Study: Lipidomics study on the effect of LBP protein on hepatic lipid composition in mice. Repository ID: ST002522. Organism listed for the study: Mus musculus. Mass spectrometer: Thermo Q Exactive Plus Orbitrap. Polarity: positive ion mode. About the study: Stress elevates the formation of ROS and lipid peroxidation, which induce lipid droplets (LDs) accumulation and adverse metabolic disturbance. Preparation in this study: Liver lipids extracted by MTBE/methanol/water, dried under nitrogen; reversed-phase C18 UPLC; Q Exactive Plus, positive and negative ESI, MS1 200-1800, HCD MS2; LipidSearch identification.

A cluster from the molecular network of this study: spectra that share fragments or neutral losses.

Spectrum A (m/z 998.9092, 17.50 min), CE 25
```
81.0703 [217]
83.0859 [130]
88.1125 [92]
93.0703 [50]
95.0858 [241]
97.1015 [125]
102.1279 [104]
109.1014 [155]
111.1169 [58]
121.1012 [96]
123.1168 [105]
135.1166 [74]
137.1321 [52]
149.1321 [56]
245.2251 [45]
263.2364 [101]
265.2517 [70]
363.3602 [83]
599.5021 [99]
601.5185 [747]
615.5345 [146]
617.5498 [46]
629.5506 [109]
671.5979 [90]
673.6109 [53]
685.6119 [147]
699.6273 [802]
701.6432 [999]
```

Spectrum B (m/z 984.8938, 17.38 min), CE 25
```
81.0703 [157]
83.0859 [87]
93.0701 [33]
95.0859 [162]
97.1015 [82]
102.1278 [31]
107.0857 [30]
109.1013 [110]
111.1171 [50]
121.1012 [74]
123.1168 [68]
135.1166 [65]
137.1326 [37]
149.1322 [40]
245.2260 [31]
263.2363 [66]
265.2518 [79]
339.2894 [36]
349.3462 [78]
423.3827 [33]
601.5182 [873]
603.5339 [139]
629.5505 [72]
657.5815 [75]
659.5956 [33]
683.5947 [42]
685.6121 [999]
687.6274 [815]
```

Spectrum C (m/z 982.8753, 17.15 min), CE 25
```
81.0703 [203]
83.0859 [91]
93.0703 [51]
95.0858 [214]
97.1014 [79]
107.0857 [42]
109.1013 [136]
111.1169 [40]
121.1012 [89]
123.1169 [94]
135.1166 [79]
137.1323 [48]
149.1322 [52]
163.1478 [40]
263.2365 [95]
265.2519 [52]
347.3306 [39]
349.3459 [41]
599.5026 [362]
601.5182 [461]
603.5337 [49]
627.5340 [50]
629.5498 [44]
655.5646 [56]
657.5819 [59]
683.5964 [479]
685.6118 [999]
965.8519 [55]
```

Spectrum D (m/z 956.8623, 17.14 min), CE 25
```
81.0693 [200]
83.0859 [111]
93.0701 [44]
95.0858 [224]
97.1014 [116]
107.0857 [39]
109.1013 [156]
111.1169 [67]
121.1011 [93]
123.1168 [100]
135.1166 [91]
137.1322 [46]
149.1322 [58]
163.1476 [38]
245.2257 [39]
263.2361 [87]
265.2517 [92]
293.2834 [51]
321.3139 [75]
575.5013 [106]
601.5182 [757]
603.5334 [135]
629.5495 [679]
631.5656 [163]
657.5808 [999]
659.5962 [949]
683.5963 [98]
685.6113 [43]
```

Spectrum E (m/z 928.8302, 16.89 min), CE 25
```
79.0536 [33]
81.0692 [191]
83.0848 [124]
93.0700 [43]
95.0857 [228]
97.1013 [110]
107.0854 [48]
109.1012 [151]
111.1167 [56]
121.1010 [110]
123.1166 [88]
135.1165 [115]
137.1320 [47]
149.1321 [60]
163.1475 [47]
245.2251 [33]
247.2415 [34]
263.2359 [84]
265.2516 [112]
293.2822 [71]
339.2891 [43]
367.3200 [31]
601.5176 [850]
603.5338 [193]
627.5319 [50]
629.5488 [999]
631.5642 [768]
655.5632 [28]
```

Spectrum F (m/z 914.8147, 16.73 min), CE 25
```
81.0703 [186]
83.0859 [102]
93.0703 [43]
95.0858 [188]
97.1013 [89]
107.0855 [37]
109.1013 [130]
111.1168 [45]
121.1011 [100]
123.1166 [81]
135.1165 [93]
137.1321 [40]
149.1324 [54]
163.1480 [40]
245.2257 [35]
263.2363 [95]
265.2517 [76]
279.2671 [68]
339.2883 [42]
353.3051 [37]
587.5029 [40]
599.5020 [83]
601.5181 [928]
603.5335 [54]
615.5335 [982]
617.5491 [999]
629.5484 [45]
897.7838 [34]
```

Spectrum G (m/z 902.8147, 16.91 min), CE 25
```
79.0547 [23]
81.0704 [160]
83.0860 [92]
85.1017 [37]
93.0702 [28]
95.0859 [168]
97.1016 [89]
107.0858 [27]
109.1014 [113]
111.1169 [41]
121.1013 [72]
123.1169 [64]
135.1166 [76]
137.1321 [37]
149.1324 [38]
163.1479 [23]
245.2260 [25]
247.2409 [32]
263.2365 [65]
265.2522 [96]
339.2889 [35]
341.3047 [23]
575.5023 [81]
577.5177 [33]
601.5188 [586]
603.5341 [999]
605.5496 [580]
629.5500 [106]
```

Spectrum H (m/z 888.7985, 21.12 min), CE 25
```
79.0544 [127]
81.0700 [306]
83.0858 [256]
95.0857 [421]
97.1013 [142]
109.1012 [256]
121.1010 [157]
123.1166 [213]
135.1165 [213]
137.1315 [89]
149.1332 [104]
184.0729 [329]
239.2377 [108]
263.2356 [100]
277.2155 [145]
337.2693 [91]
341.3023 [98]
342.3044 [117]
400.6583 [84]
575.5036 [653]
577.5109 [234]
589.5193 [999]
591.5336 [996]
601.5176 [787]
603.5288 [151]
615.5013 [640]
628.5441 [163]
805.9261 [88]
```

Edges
E to B: +56.0636, +C4H8
G to E: +26.0155, +C2H2
F to E: +14.0155, +CH2
D to B: +28.0315, +C2H4
B to A: +14.0154, +CH2
H to G: +14.0161, +CH2
F to C: +68.0606, +C5H8

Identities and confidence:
E: Fragments: 631.5642 C41H75O4+, 629.5488 C41H73O4+, 603.5338 C39H71O4+, 601.5176 C39H69O4+, 95.0857 C7H11+, 81.0692 C6H9+. Lipid: TG 56:4 (C59H106O6, [M+NH4]+). Sum composition; the individual chains are not resolved.
B: [M+NH4]+ of TG 60:4, C63H114O6 (rule-based lipid annotation). Sum composition; the individual chains are not resolved.
G: Main product ions: 605.5496 C39H73O4+, 603.5341 C39H71O4+, 601.5188 C39H69O4+, 109.1014 C8H13+, 95.0859 C7H11+, 81.0704 C6H9+. triacylglycerol; TG 54:3; C57H104O6; [M+NH4]+.
F: Lipid: TG 55:4 (C58H104O6, [M+NH4]+).
D: Main product ions: 659.5962 C43H79O4+, 657.5808 C43H77O4+, 601.5182 C39H69O4+. triacylglycerol; TG 58:4; C61H110O6; [M+NH4]+.
A: The ion is C64H120NO6+. Class: Glycerolipids.
H: Fragment formulas: 591.5336 C38H71O4+, 589.5193 C38H69O4+. [M+NH4]+ of TG 53:3, C56H102O6 (rule-based lipid annotation). Sum composition; the individual chains are not resolved.
C: Level 3: TG 60:5 | C63H112O6 | [M+NH4]+. Only the total of carbons and double bonds is known.
